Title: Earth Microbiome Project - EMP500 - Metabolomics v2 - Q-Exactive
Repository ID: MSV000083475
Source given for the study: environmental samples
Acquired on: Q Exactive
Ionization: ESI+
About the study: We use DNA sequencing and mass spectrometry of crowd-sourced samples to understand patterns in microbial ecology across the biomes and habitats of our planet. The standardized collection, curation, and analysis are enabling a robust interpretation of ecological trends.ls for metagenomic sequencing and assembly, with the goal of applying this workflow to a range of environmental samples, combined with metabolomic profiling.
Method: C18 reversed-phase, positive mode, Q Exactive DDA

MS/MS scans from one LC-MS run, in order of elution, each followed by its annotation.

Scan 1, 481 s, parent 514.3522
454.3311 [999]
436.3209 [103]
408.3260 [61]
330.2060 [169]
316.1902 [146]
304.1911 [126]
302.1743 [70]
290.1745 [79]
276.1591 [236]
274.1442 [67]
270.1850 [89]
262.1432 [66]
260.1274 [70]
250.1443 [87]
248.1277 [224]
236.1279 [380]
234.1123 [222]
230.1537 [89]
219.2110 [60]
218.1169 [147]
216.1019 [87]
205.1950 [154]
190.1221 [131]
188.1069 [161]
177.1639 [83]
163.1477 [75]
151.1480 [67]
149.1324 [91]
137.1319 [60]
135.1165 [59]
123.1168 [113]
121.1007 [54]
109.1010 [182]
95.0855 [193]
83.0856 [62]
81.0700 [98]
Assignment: Ion formula C31H48NO5+; adduct and structure open. Estimated probability 0.99.
Peaks:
  81.0700 C6H9+
  83.0856 C6H11+
  95.0855 C7H11+
  109.1010 C8H13+
  137.1319 C10H17+
  149.1324 C11H17+
  151.1480 C11H19+
  163.1477 C12H19+
  177.1639 C13H21+
  188.1069 C12H14NO+
  190.1221 C12H16NO+
  205.1950 C15H25+
  216.1019 C13H14NO2+
  218.1169 C13H16NO2+
  219.2110 C16H27+
  230.1537 C15H20NO+
  234.1123 C13H16NO3+
  236.1279 C13H18NO3+
  248.1277 C14H18NO3+
  250.1443 C14H20NO3+
  260.1274 C15H18NO3+
  262.1432 C15H20NO3+
  270.1850 C18H24NO+
  274.1442 C16H20NO3+
  276.1591 C16H22NO3+
  290.1745 C17H24NO3+
  302.1743 C18H24NO3+
  304.1911 C18H26NO3+
  316.1902 C19H26NO3+ (loss of C12H22O2)
  330.2060 C20H28NO3+ (loss of C11H20O2)
  408.3260 C28H42NO+ (loss of C3H6O4)
  436.3209 C29H42NO2+ (loss of C2H6O3)
  454.3311 C29H44NO3+ (loss of C2H4O2)

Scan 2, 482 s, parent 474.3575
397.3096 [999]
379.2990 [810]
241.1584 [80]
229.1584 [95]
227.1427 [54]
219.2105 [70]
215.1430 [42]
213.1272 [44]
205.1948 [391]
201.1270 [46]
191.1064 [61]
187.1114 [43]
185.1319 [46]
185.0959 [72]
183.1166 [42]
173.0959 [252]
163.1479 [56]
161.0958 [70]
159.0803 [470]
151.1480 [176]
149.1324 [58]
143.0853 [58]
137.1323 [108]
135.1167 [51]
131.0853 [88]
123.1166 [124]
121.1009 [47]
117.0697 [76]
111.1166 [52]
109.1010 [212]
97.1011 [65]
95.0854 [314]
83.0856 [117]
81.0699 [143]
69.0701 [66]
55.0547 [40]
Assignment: Ion formula C29H48NO4+; adduct and structure open. Estimated probability 1.00.
Peaks:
  69.0701 C5H9+
  81.0699 C6H9+
  83.0856 C6H11+
  95.0854 C7H11+
  97.1011 C7H13+
  109.1010 C8H13+
  111.1166 C8H15+
  117.0697 C9H9+
  131.0853 C10H11+
  137.1323 C10H17+
  143.0853 C11H11+
  149.1324 C11H17+
  151.1480 C11H19+
  159.0803 C11H11O+
  161.0958 C11H13O+
  163.1479 C12H19+
  173.0959 C12H13O+
  183.1166 C14H15+
  185.0959 C13H13O+
  185.1319 C14H17+
  187.1114 C13H15O+
  191.1064 C12H15O2+
  201.1270 C14H17O+
  205.1948 C15H25+
  213.1272 C15H17O+
  215.1430 C15H19O+
  219.2105 C16H27+
  227.1427 C16H19O+
  229.1584 C16H21O+
  241.1584 C17H21O+
  379.2990 C27H39O+ (loss of C2H9NO3)
  397.3096 C27H41O2+ (loss of C2H7NO2)

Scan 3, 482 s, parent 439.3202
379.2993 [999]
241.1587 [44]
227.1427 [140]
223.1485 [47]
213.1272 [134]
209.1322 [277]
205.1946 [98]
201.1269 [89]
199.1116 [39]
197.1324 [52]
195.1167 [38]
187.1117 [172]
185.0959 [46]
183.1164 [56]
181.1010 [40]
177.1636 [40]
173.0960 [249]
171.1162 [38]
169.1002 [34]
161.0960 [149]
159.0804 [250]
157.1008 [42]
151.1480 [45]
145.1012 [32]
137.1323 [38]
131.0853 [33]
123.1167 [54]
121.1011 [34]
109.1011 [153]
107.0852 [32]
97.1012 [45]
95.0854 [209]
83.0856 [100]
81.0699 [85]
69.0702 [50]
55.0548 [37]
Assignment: Ion formula C29H43O3+; adduct and structure open. Estimated probability 0.99.
Peaks:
  69.0702 C5H9+
  81.0699 C6H9+
  83.0856 C6H11+
  95.0854 C7H11+
  97.1012 C7H13+
  109.1011 C8H13+
  151.1480 C11H19+
  157.1008 C12H13+
  159.0804 C11H11O+
  161.0960 C11H13O+
  173.0960 C12H13O+
  183.1164 C14H15+
  185.0959 C13H13O+
  187.1117 C13H15O+
  197.1324 C15H17+
  201.1269 C14H17O+
  205.1946 C15H25+
  209.1322 C16H17+
  213.1272 C15H17O+
  223.1485 C17H19+
  227.1427 C16H19O+
  241.1587 C17H21O+ (loss of C12H22O2)
  379.2993 C27H39O+ (loss of C2H4O2)

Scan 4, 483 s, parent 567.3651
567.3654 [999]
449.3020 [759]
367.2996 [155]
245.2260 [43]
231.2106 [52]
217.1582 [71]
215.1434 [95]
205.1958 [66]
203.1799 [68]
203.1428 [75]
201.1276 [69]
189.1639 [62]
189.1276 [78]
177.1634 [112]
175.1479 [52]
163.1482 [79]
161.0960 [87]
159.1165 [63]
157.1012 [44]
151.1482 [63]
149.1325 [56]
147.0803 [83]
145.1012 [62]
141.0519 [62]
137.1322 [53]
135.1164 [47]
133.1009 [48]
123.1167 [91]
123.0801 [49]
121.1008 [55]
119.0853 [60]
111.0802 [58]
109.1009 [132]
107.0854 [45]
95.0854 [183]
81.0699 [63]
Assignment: C33H52NaO6+; most likely C33H52O6 as [M+Na]+. No structure assigned. Estimated probability 1.00.
Peaks:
  81.0699 C6H9+
  95.0854 C7H11+
  107.0854 C8H11+
  109.1009 C8H13+
  111.0802 C7H11O+
  119.0853 C9H11+
  123.0801 C8H11O+
  137.1322 C10H17+
  141.0519 C5H10NaO3+
  145.1012 C11H13+
  147.0803 C10H11O+
  149.1325 C11H17+
  151.1482 C11H19+
  157.1012 C12H13+
  159.1165 C12H15+
  161.0960 C11H13O+
  163.1482 C12H19+
  175.1479 C13H19+
  177.1634 C13H21+
  189.1276 C13H17O+
  189.1639 C14H21+
  201.1276 C14H17O+
  203.1428 C14H19O+
  203.1799 C15H23+
  215.1434 C15H19O+
  217.1582 C15H21O+
  231.2106 C17H27+
  245.2260 C18H29+
  367.2996 C26H39O+
  449.3020 C28H42NaO3+ (loss of C5H10O3)
  567.3654 C33H52NaO6+ (precursor)

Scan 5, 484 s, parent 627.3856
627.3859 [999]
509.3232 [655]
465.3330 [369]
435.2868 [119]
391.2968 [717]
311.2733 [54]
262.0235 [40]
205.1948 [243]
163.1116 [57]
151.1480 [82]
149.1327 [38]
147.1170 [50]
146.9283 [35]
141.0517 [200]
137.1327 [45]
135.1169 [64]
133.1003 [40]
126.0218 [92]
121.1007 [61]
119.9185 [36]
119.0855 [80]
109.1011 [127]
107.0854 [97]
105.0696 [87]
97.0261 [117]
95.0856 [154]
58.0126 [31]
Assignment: C35H56NaO8+; most likely C35H56O8 as [M+Na]+. No structure assigned. Estimated probability 0.99.
Peaks:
  95.0856 C7H11+
  97.0261 C3H6NaO2+
  105.0696 C8H9+
  107.0854 C8H11+
  109.1011 C8H13+
  119.0855 C9H11+
  137.1327 C10H17+
  141.0517 C5H10NaO3+
  147.1170 C11H15+
  149.1327 C11H17+
  151.1480 C11H19+
  163.1116 C11H15O+
  205.1948 C15H25+
  311.2733 C23H35+
  391.2968 C26H40NaO+
  435.2868 C27H40NaO3+ (loss of C8H16O5)
  465.3330 C29H46NaO3+ (loss of C6H10O5)
  509.3232 C30H46NaO5+ (loss of C5H10O3)
  627.3859 C35H56NaO8+ (precursor)

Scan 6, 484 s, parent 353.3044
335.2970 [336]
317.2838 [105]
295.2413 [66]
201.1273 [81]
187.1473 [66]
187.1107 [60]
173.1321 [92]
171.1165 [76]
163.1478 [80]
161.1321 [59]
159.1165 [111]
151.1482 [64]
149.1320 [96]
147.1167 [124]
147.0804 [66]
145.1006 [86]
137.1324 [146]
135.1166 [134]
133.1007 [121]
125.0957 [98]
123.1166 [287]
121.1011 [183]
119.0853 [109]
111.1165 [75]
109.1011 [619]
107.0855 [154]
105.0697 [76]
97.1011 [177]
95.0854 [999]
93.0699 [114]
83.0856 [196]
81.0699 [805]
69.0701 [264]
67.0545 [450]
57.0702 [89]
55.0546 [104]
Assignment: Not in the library, but it fragments like FA 18:2;O offset by +56.0626 = +C4H8. Ion C22H41O3+, neutral C22H40O3. Suggests C4H8 more (longer chain). Treat the relationship as a lead only.
Peaks:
  55.0546 C4H7+
  57.0702 C4H9+
  67.0545 C5H7+
  69.0701 C5H9+
  81.0699 C6H9+
  83.0856 C6H11+
  93.0699 C7H9+
  95.0854 C7H11+
  97.1011 C7H13+
  105.0697 C8H9+
  107.0855 C8H11+
  109.1011 C8H13+
  111.1165 C8H15+
  119.0853 C9H11+
  125.0957 C8H13O+
  137.1324 C10H17+
  145.1006 C11H13+
  147.1167 C11H15+
  149.1320 C11H17+
  151.1482 C11H19+
  159.1165 C12H15+ (loss of C10H26O3)
  161.1321 C12H17+ (loss of C10H24O3)
  163.1478 C12H19+ (loss of C10H22O3)
  173.1321 C13H17+ (loss of C9H24O3)
  187.1473 C14H19+ (loss of C8H22O3)
  317.2838 C22H37O+ (loss of 2 H2O)

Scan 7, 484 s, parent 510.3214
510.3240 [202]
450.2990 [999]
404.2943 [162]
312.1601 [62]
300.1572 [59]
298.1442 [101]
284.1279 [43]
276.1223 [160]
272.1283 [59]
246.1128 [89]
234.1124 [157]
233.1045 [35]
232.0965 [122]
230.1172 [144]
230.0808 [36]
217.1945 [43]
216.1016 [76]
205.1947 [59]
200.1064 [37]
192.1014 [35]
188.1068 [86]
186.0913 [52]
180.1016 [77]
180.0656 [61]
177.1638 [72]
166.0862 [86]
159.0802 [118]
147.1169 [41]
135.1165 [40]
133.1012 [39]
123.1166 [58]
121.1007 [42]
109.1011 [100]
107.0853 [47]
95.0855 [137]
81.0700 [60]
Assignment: Ion formula C31H44NO5+; adduct and structure open. Estimated probability 0.99.
Peaks:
  81.0700 C6H9+
  95.0855 C7H11+
  107.0853 C8H11+
  109.1011 C8H13+
  147.1169 C11H15+
  159.0802 C11H11O+
  166.0862 C9H12NO2+
  177.1638 C13H21+
  180.0656 C9H10NO3+
  180.1016 C10H14NO2+
  186.0913 C12H12NO+
  188.1068 C12H14NO+
  205.1947 C15H25+
  216.1016 C13H14NO2+
  217.1945 C16H25+
  230.1172 C14H16NO2+
  232.0965 C13H14NO3+
  234.1124 C13H16NO3+
  246.1128 C14H16NO3+
  272.1283 C16H18NO3+
  276.1223 C15H18NO4+
  284.1279 C17H18NO3+
  298.1442 C18H20NO3+
  312.1601 C19H22NO3+ (loss of C12H22O2)
  404.2943 C28H38NO+ (loss of C3H6O4)
  450.2990 C29H40NO3+ (loss of C2H4O2)
  510.3240 C31H44NO5+ (precursor)

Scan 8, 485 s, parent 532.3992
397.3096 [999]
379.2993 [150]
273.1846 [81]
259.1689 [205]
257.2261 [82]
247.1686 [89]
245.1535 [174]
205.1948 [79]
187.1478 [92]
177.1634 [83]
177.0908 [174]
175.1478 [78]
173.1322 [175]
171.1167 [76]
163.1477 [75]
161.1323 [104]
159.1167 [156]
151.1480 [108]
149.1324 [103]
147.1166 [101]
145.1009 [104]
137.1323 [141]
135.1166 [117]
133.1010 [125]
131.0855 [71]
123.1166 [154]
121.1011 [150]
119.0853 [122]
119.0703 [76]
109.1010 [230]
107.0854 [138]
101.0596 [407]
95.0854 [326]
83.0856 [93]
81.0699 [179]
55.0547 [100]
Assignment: Ion formula C32H54NO5+; adduct and structure open. Estimated probability 0.90.
Peaks:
  55.0547 C4H7+
  81.0699 C6H9+
  83.0856 C6H11+
  95.0854 C7H11+
  101.0596 C5H9O2+
  107.0854 C8H11+
  109.1010 C8H13+
  119.0703 C5H11O3+
  119.0853 C9H11+
  131.0855 C10H11+
  137.1323 C10H17+
  145.1009 C11H13+
  147.1166 C11H15+
  149.1324 C11H17+
  151.1480 C11H19+
  159.1167 C12H15+
  161.1323 C12H17+
  163.1477 C12H19+
  171.1167 C13H15+
  173.1322 C13H17+
  175.1478 C13H19+
  177.0908 C11H13O2+
  177.1634 C13H21+
  187.1478 C14H19+
  205.1948 C15H25+
  245.1535 C16H21O2+
  247.1686 C16H23O2+
  257.2261 C19H29+
  259.1689 C17H23O2+
  273.1846 C18H25O2+
  397.3096 C27H41O2+ (loss of C5H13NO3)

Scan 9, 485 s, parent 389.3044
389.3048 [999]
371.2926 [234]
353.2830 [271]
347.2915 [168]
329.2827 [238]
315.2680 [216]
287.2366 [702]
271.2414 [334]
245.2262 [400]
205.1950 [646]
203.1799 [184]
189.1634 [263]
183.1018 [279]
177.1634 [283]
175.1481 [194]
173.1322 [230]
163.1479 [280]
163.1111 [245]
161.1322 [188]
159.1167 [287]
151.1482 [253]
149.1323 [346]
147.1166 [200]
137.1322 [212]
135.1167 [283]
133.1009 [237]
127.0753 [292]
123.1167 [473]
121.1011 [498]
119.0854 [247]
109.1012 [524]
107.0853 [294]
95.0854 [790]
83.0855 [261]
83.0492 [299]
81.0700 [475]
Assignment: Ion formula C25H41O3+; adduct and structure open. Estimated probability 0.99.
Peaks:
  81.0700 C6H9+
  83.0492 C5H7O+
  83.0855 C6H11+
  95.0854 C7H11+
  107.0853 C8H11+
  109.1012 C8H13+
  119.0854 C9H11+
  127.0753 C7H11O2+
  137.1322 C10H17+
  147.1166 C11H15+
  149.1323 C11H17+
  151.1482 C11H19+
  159.1167 C12H15+
  161.1322 C12H17+
  163.1111 C11H15O+
  163.1479 C12H19+
  173.1322 C13H17+
  175.1481 C13H19+
  177.1634 C13H21+
  183.1018 C10H15O3+
  189.1634 C14H21+
  203.1799 C15H23+ (loss of C10H18O3)
  205.1950 C15H25+ (loss of C10H16O3)
  245.2262 C18H29+ (loss of C7H12O3)
  271.2414 C20H31+ (loss of C5H10O3)
  287.2366 C20H31O+ (loss of C5H10O2)
  315.2680 C22H35O+ (loss of C3H6O2)
  329.2827 C23H37O+ (loss of C2H4O2)
  353.2830 C25H37O+ (loss of 2 H2O)
  371.2926 C25H39O2+ (loss of H2O)
  389.3048 C25H41O3+ (precursor)

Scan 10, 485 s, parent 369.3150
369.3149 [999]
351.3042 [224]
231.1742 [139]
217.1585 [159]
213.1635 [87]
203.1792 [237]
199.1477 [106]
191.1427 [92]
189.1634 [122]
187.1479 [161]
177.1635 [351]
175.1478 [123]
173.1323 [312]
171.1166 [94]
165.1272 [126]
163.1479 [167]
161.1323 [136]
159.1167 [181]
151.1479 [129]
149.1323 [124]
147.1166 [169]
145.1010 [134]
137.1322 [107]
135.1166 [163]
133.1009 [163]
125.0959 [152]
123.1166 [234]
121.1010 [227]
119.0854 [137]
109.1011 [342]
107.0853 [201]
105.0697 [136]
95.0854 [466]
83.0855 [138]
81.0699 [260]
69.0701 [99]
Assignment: Ion formula C26H41O+; adduct and structure open. Estimated probability 0.99.
Peaks:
  69.0701 C5H9+
  81.0699 C6H9+
  83.0855 C6H11+
  95.0854 C7H11+
  105.0697 C8H9+
  107.0853 C8H11+
  109.1011 C8H13+
  119.0854 C9H11+
  125.0959 C8H13O+
  137.1322 C10H17+
  145.1010 C11H13+
  147.1166 C11H15+
  149.1323 C11H17+
  151.1479 C11H19+
  159.1167 C12H15+
  161.1323 C12H17+
  163.1479 C12H19+
  165.1272 C11H17O+
  171.1166 C13H15+ (loss of C13H26O)
  173.1323 C13H17+ (loss of C13H24O)
  175.1478 C13H19+ (loss of C13H22O)
  177.1635 C13H21+ (loss of C13H20O)
  187.1479 C14H19+ (loss of C12H22O)
  189.1634 C14H21+ (loss of C12H20O)
  191.1427 C13H19O+ (loss of C13H22)
  199.1477 C15H19+ (loss of C11H22O)
  203.1792 C15H23+ (loss of C11H18O)
  213.1635 C16H21+ (loss of C10H20O)
  217.1585 C15H21O+ (loss of C11H20)
  231.1742 C16H23O+ (loss of C10H18)
  351.3042 C26H39+ (loss of H2O)
  369.3149 C26H41O+ (precursor)

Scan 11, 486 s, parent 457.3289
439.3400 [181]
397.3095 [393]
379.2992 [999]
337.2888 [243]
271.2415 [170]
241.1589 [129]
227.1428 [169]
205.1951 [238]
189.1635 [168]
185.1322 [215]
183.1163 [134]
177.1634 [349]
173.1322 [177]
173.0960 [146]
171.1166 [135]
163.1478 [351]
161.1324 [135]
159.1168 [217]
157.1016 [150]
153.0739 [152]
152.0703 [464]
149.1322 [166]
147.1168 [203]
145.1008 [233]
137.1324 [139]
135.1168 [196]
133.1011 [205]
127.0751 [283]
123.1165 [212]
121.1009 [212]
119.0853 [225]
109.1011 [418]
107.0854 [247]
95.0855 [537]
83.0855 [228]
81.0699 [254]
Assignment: Ion formula C29H45O4+; adduct and structure open. Likely class: Prenol lipids. Estimated probability 0.98.
Peaks:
  81.0699 C6H9+
  83.0855 C6H11+
  95.0855 C7H11+
  107.0854 C8H11+
  109.1011 C8H13+
  119.0853 C9H11+
  127.0751 C7H11O2+
  137.1324 C10H17+
  145.1008 C11H13+
  147.1168 C11H15+
  149.1322 C11H17+
  157.1016 C12H13+
  159.1168 C12H15+
  161.1324 C12H17+
  163.1478 C12H19+
  171.1166 C13H15+
  173.0960 C12H13O+
  173.1322 C13H17+
  177.1634 C13H21+
  183.1163 C14H15+
  185.1322 C14H17+
  189.1635 C14H21+
  205.1951 C15H25+
  227.1428 C16H19O+
  241.1589 C17H21O+
  271.2415 C20H31+ (loss of C9H14O4)
  337.2888 C25H37+ (loss of C4H8O4)
  379.2992 C27H39O+ (loss of C2H6O3)
  397.3095 C27H41O2+ (loss of C2H4O2)

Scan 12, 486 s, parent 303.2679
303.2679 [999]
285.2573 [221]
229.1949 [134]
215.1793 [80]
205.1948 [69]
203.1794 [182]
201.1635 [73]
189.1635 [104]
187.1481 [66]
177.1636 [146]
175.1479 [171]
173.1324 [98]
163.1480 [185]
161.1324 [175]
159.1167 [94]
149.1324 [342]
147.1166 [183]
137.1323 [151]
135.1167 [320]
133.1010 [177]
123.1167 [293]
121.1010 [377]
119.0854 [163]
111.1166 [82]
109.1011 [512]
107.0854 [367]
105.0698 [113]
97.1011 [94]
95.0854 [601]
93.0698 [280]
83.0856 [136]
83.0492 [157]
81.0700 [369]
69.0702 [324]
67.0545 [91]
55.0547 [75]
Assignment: Ion formula C21H35O+; adduct and structure open. Estimated probability 1.00.
Peaks:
  55.0547 C4H7+
  67.0545 C5H7+
  69.0702 C5H9+
  81.0700 C6H9+
  83.0492 C5H7O+
  83.0856 C6H11+
  93.0698 C7H9+
  95.0854 C7H11+
  97.1011 C7H13+
  105.0698 C8H9+ (loss of C13H26O)
  107.0854 C8H11+ (loss of C13H24O)
  109.1011 C8H13+ (loss of C13H22O)
  111.1166 C8H15+ (loss of C13H20O)
  119.0854 C9H11+ (loss of C12H24O)
  137.1323 C10H17+ (loss of C11H18O)
  147.1166 C11H15+ (loss of C10H20O)
  149.1324 C11H17+ (loss of C10H18O)
  159.1167 C12H15+ (loss of C9H20O)
  161.1324 C12H17+ (loss of C9H18O)
  163.1480 C12H19+ (loss of C9H16O)
  173.1324 C13H17+ (loss of C8H18O)
  175.1479 C13H19+ (loss of C8H16O)
  177.1636 C13H21+ (loss of C8H14O)
  187.1481 C14H19+ (loss of C7H16O)
  189.1635 C14H21+ (loss of C7H14O)
  201.1635 C15H21+ (loss of C6H14O)
  203.1794 C15H23+ (loss of C6H12O)
  205.1948 C15H25+ (loss of C6H10O)
  215.1793 C16H23+ (loss of C5H12O)
  229.1949 C17H25+ (loss of C4H10O)
  285.2573 C21H33+ (loss of H2O)
  303.2679 C21H35O+ (precursor)

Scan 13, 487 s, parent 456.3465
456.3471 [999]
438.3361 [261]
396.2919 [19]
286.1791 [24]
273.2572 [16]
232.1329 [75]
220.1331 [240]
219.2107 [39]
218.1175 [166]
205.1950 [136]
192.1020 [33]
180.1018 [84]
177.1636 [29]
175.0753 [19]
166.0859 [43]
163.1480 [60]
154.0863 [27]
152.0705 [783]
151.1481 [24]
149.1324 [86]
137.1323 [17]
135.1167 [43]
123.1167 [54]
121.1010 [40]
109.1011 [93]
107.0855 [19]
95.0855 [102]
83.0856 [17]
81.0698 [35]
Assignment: Ion formula C29H46NO3+; adduct and structure open. Estimated probability 0.99.
Peaks:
  81.0698 C6H9+
  95.0855 C7H11+
  109.1011 C8H13+
  149.1324 C11H17+
  152.0705 C8H10NO2+
  163.1480 C12H19+
  166.0859 C9H12NO2+
  180.1018 C10H14NO2+
  192.1020 C11H14NO2+
  205.1950 C15H25+
  218.1175 C13H16NO2+
  219.2107 C16H27+
  220.1331 C13H18NO2+
  232.1329 C14H18NO2+
  438.3361 C29H44NO2+ (loss of H2O)
  456.3471 C29H46NO3+ (precursor)

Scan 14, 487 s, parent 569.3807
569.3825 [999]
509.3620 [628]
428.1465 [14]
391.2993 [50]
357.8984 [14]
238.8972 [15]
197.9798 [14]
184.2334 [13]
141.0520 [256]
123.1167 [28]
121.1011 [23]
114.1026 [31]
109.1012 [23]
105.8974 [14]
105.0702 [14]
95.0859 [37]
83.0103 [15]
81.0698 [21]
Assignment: C33H54NaO6+; most likely C33H54O6 as [M+Na]+. No structure assigned. Likely class: Prenol lipids. Estimated probability 0.98.
Peaks:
  95.0859 C7H11+
  141.0520 C5H10NaO3+
  509.3620 C33H49O4+ (loss of H5NaO2)
  569.3825 C33H54NaO6+ (precursor)

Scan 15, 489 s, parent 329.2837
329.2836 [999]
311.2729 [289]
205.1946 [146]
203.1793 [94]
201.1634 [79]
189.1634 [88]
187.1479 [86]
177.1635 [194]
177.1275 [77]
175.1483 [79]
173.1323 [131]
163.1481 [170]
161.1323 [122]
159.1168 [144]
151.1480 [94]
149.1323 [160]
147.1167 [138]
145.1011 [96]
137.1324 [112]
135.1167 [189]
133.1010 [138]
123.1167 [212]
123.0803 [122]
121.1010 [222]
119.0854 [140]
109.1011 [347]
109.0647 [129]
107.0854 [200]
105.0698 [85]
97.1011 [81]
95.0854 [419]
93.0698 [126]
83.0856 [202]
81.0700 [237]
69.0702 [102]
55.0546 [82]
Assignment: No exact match. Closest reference: 24(S)-hydroxycholesterol, CC(C)C(O)CCC(C)C1CCC2C3CC=C4CC(O)CCC4(C)C3CCC12C ([M+H-H2O]+ 385.3465), shifted by -56.0626 (-C4H8). That gives C23H37O+. The scaffold is a hypothesis. Possibly an in-source product of 9.
Peaks:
  55.0546 C4H7+
  69.0702 C5H9+
  81.0700 C6H9+
  83.0856 C6H11+
  93.0698 C7H9+
  95.0854 C7H11+
  97.1011 C7H13+
  105.0698 C8H9+
  107.0854 C8H11+
  109.1011 C8H13+
  119.0854 C9H11+
  137.1324 C10H17+ (loss of C13H20O)
  145.1011 C11H13+ (loss of C12H24O)
  147.1167 C11H15+ (loss of C12H22O)
  149.1323 C11H17+ (loss of C12H20O)
  159.1168 C12H15+ (loss of C11H22O)
  161.1323 C12H17+ (loss of C11H20O)
  163.1481 C12H19+ (loss of C11H18O)
  173.1323 C13H17+ (loss of C10H20O)
  175.1483 C13H19+ (loss of C10H18O)
  177.1635 C13H21+ (loss of C10H16O)
  187.1479 C14H19+ (loss of C9H18O)
  189.1634 C14H21+ (loss of C9H16O)
  201.1634 C15H21+ (loss of C8H16O)
  203.1793 C15H23+ (loss of C8H14O)
  311.2729 C23H35+ (loss of H2O)
  329.2836 C23H37O+ (precursor)

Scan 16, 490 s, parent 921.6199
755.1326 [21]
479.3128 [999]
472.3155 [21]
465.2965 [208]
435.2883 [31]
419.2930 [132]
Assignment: Not annotated.

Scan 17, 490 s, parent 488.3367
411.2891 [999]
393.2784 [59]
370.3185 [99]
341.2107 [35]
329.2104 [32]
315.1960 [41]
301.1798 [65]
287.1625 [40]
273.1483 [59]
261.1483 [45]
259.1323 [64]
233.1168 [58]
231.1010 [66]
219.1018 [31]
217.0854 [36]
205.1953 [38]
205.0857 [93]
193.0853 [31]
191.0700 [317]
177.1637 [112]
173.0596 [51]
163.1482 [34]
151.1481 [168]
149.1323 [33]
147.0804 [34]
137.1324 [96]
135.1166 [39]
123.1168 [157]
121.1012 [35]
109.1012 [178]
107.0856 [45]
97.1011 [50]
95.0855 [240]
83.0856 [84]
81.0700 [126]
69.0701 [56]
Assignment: Ion formula C29H46NO5+; adduct and structure open. Estimated probability 0.99.
Peaks:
  69.0701 C5H9+
  81.0700 C6H9+
  83.0856 C6H11+
  95.0855 C7H11+
  97.1011 C7H13+
  107.0856 C8H11+
  109.1012 C8H13+
  137.1324 C10H17+
  151.1481 C11H19+
  173.0596 C11H9O2+
  177.1637 C13H21+
  191.0700 C11H11O3+
  205.0857 C12H13O3+
  231.1010 C14H15O3+
  233.1168 C14H17O3+
  259.1323 C16H19O3+
  261.1483 C16H21O3+
  273.1483 C17H21O3+
  301.1798 C19H25O3+ (loss of C10H21NO2)
  315.1960 C20H27O3+ (loss of C9H19NO2)
  393.2784 C27H37O2+ (loss of C2H9NO3)
  411.2891 C27H39O3+ (loss of C2H7NO2)

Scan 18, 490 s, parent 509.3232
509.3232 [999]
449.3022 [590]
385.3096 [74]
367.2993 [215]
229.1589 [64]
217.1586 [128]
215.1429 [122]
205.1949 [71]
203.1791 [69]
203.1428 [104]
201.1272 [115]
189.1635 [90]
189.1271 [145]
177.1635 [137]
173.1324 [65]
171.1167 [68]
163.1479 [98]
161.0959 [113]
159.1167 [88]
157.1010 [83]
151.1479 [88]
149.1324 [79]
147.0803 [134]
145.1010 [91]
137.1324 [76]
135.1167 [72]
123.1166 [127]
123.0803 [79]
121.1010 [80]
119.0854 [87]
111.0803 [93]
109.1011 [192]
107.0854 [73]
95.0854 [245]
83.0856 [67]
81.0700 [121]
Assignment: C30H46NaO5+; most likely C30H46O5 as [M+Na]+. No structure assigned. Estimated probability 0.98.
Peaks:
  81.0700 C6H9+
  83.0856 C6H11+
  95.0854 C7H11+
  107.0854 C8H11+
  109.1011 C8H13+
  111.0803 C7H11O+
  119.0854 C9H11+
  123.0803 C8H11O+
  137.1324 C10H17+
  145.1010 C11H13+
  147.0803 C10H11O+
  149.1324 C11H17+
  151.1479 C11H19+
  157.1010 C12H13+
  159.1167 C12H15+
  161.0959 C11H13O+
  163.1479 C12H19+
  171.1167 C13H15+
  173.1324 C13H17+
  177.1635 C13H21+
  189.1271 C13H17O+
  189.1635 C14H21+
  201.1272 C14H17O+
  203.1428 C14H19O+
  203.1791 C15H23+
  205.1949 C15H25+
  215.1429 C15H19O+
  217.1586 C15H21O+
  229.1589 C16H21O+
  367.2993 C26H39O+ (loss of C4H7NaO4)
  385.3096 C26H41O2+ (loss of C4H5NaO3)
  449.3022 C28H42NaO3+ (loss of C2H4O2)
  509.3232 C30H46NaO5+ (precursor)
